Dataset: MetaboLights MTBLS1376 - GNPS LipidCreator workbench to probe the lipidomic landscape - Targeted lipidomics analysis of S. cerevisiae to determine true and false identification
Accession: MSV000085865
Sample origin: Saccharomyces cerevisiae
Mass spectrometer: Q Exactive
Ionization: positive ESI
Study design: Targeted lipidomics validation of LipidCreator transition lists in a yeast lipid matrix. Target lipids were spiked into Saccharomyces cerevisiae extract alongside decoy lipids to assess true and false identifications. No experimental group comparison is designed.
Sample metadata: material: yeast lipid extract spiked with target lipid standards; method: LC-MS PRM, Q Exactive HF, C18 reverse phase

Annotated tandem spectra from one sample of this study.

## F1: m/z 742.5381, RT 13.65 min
strong (>30%): 601.519 [C39H69O4+] 546.788
medium (5-30%): 528.779 712.896
weak (<5%): 510.768 184.073 141.145 64.966 73.031 174.150 87.871 100.042
Annotation: Fragments are those of a phosphatidylethanolamine. Mass fits PE 36:3, C41H76NO8P, as [M+H]+.

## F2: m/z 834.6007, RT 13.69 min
strong (>30%): 207.998 184.073 [C5H15NO4P+] 649.516 [C36H74O7P+]
medium (5-30%): 747.490 627.532 712.672 834.603 [precursor] 116.071 [C5H10NO2+]
weak (<5%): 604.542 [C35H75NO4P+] 540.773 712.734 393.205 472.947 143.837
Annotation: PC 40:6, C48H84NO8P, [M+H]+; phosphatidylcholine by its class-specific fragments.

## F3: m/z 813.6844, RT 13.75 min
strong (>30%): 628.537 184.073 [C5H15NO4P+] 341.305 [C21H41O3+] 342.308
medium (5-30%): 86.061 [C4H8NO+] 712.276 116.071 [C5H10NO2+] 712.346 185.076 57.071 [C4H9+] 236.029 396.320 97.101 [C7H13+] 73.935
Annotation: Lipid: SM 42:2;O2 (C47H93N2O6P, [M+H]+). Sum composition; the individual chains are not resolved.

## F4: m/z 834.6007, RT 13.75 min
strong (>30%): 184.073 [C5H15NO4P+] 207.998
medium (5-30%): 649.517 [C36H74O7P+] 627.535 [C41H71O4+] 834.599 [precursor]
weak (<5%): 604.538 712.595 467.372 116.071 594.358 714.720 368.196 371.442 121.139
Annotation: Level 3: PC 40:6 | C48H84NO8P | [M+H]+.

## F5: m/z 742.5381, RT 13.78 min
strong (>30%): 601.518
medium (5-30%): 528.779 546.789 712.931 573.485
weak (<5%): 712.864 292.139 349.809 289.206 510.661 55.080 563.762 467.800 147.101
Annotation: Lipid: PE 36:3 (C41H76NO8P, [M+H]+).

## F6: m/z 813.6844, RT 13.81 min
strong (>30%): 184.073 [C5H15NO4P+] 628.538 341.305 [C21H41O3+] 342.308
medium (5-30%): 712.774 203.180 [C15H23+] 81.070 [C6H9+] 67.055 [C5H7+] 133.101 [C10H13+] 109.101 [C8H13+] 95.086 [C7H11+] 86.060 [C4H8NO+] 204.183 57.071 [C4H9+]
Annotation: Level 3: SM 42:2;O2 | C47H93N2O6P | [M+H]+.

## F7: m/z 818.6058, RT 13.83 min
strong (>30%): 184.073 [C5H15NO4P+] 524.806 211.906
medium (5-30%): 506.798 211.937 211.946 211.928 211.892 211.918 211.954
weak (<5%): 211.882 211.964 575.502 759.488
Annotation: Lipid: PC O-40:7 (C48H84NO7P, [M+H]+).

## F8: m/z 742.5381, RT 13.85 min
strong (>30%): 601.519 [C39H69O4+] 546.789
medium (5-30%): 528.777
weak (<5%): 712.839 712.896 655.655 170.068 67.973 500.653 301.255 548.963 638.737 428.879 65.077
Annotation: PE 36:3, C41H76NO8P, [M+H]+; phosphatidylethanolamine by its class-specific fragments.

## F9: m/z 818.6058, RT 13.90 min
strong (>30%): 524.806 184.073 [C5H15NO4P+]
medium (5-30%): 720.462 506.796 426.830 712.552
weak (<5%): 622.784 185.077
Annotation: Lipid: PC O-40:7 (C48H84NO7P, [M+H]+).

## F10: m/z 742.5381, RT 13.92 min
strong (>30%): 546.789 528.777 601.519 [C39H69O4+]
medium (5-30%): 712.785 92.904 434.526 418.248 187.226 161.925
weak (<5%): 57.915
Annotation: Lipid: PE 36:3 (C41H76NO8P, [M+H]+). Sum composition; the individual chains are not resolved.

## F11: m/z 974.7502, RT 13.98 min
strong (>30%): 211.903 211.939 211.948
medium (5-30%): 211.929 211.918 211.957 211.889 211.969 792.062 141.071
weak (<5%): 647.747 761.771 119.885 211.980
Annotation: Unknown.

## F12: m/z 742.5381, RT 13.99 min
strong (>30%): 546.788 528.778 601.518 [C39H69O4+]
medium (5-30%): 712.882 277.716 673.504 723.155 544.483 65.056
weak (<5%): 627.531 361.271 450.440 112.888 116.030
Annotation: Fragments are those of a phosphatidylethanolamine. Mass fits PE 36:3, C41H76NO8P, as [M+H]+.

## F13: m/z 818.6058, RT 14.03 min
strong (>30%): 524.806 720.463 184.073 [C5H15NO4P+]
medium (5-30%): 506.794 712.652
weak (<5%): 426.828 185.077 611.448
Annotation: Lipid: PC O-40:7 (C48H84NO7P, [M+H]+). Sum composition; the individual chains are not resolved.

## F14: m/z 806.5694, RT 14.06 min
strong (>30%): 184.073 [C5H15NO4P+] 719.460
medium (5-30%): 623.498 747.489 185.077 712.542 [C44H75NO4P+ (loss of C2H6O4)] 806.566 [precursor] 317.665 798.661 616.270 524.135 364.005 182.041 120.986
Annotation: Level 3: PC 38:6 | C46H80NO8P | [M+H]+.

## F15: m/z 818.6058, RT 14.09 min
strong (>30%): 720.463 184.073 [C5H15NO4P+] 524.806
medium (5-30%): 506.795 818.597 [precursor] 712.654
weak (<5%): 426.829 185.076 475.793 524.850
Annotation: ether phosphatidylcholine; PC O-40:7; C48H84NO7P; [M+H]+.

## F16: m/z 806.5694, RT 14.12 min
strong (>30%): 184.074 [C5H15NO4P+] 719.460
medium (5-30%): 712.965 806.573 [precursor] 148.000 65.052 384.243 698.995 624.237 346.665 484.571 733.644 166.988 65.088
Annotation: Lipid: PC 38:6 (C46H80NO8P, [M+H]+).

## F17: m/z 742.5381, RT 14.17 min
strong (>30%): 546.789 601.519 [C39H69O4+] 528.778
medium (5-30%): 712.870 341.306 [C21H41O3+] 627.536 528.816 288.953 642.362 562.531 592.254 304.924 510.768 147.116 [C11H15+]
Annotation: Fragments are those of a phosphatidylethanolamine. Mass fits PE 36:3, C41H76NO8P, as [M+H]+. Only the total of carbons and double bonds is known.

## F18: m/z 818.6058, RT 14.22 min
strong (>30%): 184.073 [C5H15NO4P+] 720.462 524.807
medium (5-30%): 506.796 818.604 [precursor]
weak (<5%): 712.669 791.257
Annotation: [M+H]+ of PC O-40:7, C48H84NO7P (rule-based lipid annotation).

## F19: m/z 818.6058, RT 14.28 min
strong (>30%): 184.073 [C5H15NO4P+] 720.463 524.806
medium (5-30%): 818.605 [precursor]
weak (<5%): 712.617 506.798 775.504 677.531
Annotation: ether phosphatidylcholine; PC O-40:7; C48H84NO7P; [M+H]+.

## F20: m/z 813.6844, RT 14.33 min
strong (>30%): 211.901 184.073 [C5H15NO4P+]
medium (5-30%): 628.536 109.102 [C8H13+] 207.998 211.938 211.921 211.930 211.946 341.305 [C21H41O3+] 342.309 185.077 211.954
weak (<5%): 170.117 [C9H16NO2+]
Annotation: SM 42:2;O2, C47H93N2O6P, [M+H]+; sphingomyelin by its class-specific fragments. Only the total of carbons and double bonds is known.

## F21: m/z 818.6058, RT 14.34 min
strong (>30%): 184.073 [C5H15NO4P+] 720.463 524.806
medium (5-30%): 506.795 712.355
weak (<5%): 818.608 [precursor] 550.328 181.948 249.274 61.065
Annotation: ether phosphatidylcholine; PC O-40:7; C48H84NO7P; [M+H]+.

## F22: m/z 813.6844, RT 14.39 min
strong (>30%): 184.073 [C5H15NO4P+]
medium (5-30%): 185.077 186.078 628.537
weak (<5%): 341.305 [C21H41O3+] 207.998 342.309 712.699
Annotation: Lipid: SM 42:2;O2 (C47H93N2O6P, [M+H]+).

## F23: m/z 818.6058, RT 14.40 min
strong (>30%): 184.073 [C5H15NO4P+] 524.806
medium (5-30%): 720.463 211.908 211.894 818.607 [precursor] 506.796
weak (<5%): 211.918 211.927 211.944 211.935
Annotation: ether phosphatidylcholine; PC O-40:7; C48H84NO7P; [M+H]+.

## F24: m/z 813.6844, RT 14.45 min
strong (>30%): 184.073 [C5H15NO4P+] 185.077
medium (5-30%): 186.078
weak (<5%): 187.081
Annotation: Lipid: SM 42:2;O2 (C47H93N2O6P, [M+H]+).

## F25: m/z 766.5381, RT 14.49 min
strong (>30%): 651.534 [C39H74NO4P+•] 211.903
medium (5-30%): 341.305 [C21H41O3+] 311.237 [C22H31O+] 155.010 [C3H8O5P+] 293.227 [C22H29+] 594.554 421.271 [C21H42O6P+] 211.922 72.081 211.939
weak (<5%): 227.179 [C17H23+] 267.268 [C18H35O+] 211.931
Annotation: The ion is C43H77NO8P+.

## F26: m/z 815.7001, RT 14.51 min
strong (>30%): 211.898 184.074 [C5H15NO4P+] 186.078 [C11H10N2O+•] 185.077
medium (5-30%): 674.517 211.919 211.911 362.277 164.008 361.273 [C23H37O3+] 211.928 187.081 211.936 211.944
Annotation: Lipid: SM 42:1;O2 (C47H95N2O6P, [M+H]+).

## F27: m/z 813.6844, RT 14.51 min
strong (>30%): 184.073 [C5H15NO4P+] 185.077
medium (5-30%): 186.078
weak (<5%): 187.081
Annotation: Lipid: SM 42:2;O2 (C47H93N2O6P, [M+H]+). Only the total of carbons and double bonds is known.

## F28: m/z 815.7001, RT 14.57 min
strong (>30%): 184.073 [C5H15NO4P+] 186.077 185.077
medium (5-30%): 712.780 362.277 187.081
weak (<5%): 674.520 361.274 [C23H37O3+] 506.417 70.926 762.067 622.110 92.944 547.448
Annotation: [M+H]+ of SM 42:1;O2, C47H95N2O6P (rule-based lipid annotation). Sum composition; the individual chains are not resolved.

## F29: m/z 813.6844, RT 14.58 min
strong (>30%): 184.073 [C5H15NO4P+] 185.077
medium (5-30%): 186.078
weak (<5%): 187.081
Annotation: SM 42:2;O2, C47H93N2O6P, [M+H]+; sphingomyelin by its class-specific fragments.

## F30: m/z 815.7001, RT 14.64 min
strong (>30%): 184.073 [C5H15NO4P+] 186.078 185.077
medium (5-30%): 712.593 187.082 674.522 789.779
weak (<5%): 475.513 712.652 204.140 131.113 98.864 446.224 188.082
Annotation: Level 3: SM 42:1;O2 | C47H95N2O6P | [M+H]+. Sum composition; the individual chains are not resolved.

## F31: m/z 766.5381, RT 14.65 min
strong (>30%): 651.534 [C39H74NO4P+•]
medium (5-30%): 341.305 [C21H41O3+] 155.010 [C3H8O5P+] 311.237 [C22H31O+] 164.008 72.081 766.533 [precursor] 293.226 [C22H29+] 594.552 625.515 421.270 712.510
weak (<5%): 723.494 109.101
Annotation: The ion is C43H77NO8P+.

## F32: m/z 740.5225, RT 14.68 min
strong (>30%): 164.008 [C2H8NNaO4P+] 740.519 [precursor] 599.501 [C37H68NaO4+] 697.477 [C37H71NaO8P+ (loss of C2H5N)]
medium (5-30%): 577.519 [C37H69O4+] 120.966
weak (<5%): 617.511 441.237 145.998
Annotation: Ion C39H76NNaO8P+, likely [M+Na]+ of C39H76NO8P; structure open. Class: Glycerophospholipids.

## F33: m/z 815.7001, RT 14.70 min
strong (>30%): 184.073 [C5H15NO4P+]
medium (5-30%): 185.077 186.077 712.746 187.081
weak (<5%): 541.328 294.099 517.362 68.054 64.944
Annotation: sphingomyelin; SM 42:1;O2; C47H95N2O6P; [M+H]+.
